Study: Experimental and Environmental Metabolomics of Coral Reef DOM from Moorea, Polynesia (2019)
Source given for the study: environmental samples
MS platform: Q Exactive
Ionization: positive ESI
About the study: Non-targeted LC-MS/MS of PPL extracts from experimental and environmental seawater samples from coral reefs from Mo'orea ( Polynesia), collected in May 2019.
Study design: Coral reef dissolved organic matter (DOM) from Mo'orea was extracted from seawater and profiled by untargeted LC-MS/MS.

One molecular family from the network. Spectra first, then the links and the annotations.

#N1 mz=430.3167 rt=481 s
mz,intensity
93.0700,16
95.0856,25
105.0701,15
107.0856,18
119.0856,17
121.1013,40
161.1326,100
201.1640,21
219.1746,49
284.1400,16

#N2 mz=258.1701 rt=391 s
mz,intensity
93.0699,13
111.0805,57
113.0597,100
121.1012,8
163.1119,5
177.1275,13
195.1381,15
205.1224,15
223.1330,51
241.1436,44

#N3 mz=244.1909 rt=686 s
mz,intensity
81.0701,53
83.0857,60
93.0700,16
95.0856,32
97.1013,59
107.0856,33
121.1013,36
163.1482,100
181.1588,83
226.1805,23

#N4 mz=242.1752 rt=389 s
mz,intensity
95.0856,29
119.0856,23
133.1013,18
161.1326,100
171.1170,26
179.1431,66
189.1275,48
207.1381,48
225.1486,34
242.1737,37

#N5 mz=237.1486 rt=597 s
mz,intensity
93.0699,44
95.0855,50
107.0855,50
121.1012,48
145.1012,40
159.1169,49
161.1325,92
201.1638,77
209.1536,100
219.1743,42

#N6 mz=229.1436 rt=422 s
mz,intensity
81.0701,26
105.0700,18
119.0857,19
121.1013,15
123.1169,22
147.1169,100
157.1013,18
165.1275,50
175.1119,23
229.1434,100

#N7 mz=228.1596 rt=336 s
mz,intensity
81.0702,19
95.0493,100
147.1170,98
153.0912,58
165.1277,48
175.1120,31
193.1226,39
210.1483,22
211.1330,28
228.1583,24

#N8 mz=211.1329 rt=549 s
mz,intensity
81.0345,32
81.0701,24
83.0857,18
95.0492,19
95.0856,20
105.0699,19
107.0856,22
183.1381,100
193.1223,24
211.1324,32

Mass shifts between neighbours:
N6 = N7 +O -HN (0.9840)
N6 = N8 +H2O (18.0107)
N4 = N7 +CH2 (14.0156)
N5 = N8 +C2H2 (26.0158)
N3 = N4 +H2 (2.0157)
N2 = N4 +O (15.9949)
N1 = N5 +C9H23NO3 (193.1681)

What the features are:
N6: Level 3: C12H20O4 | [M+H]+ | FA 12:2;O2 or isomer. Class: fatty acid.
N7: Composition C12H22NO3+; not identified further.
N8: Composition C12H19O3+; not identified further.
N4: Composition C13H24NO3+; not identified further.
N5: Composition C14H21O3+; not identified further.
N3: Composition C13H26NO3+; not identified further.
N2: Composition C13H24NO4+; not identified further. Likely class: Lactones.
N1: Ion C23H44NO6+, likely [M+NH4]+ of C23H40O6; structure open.
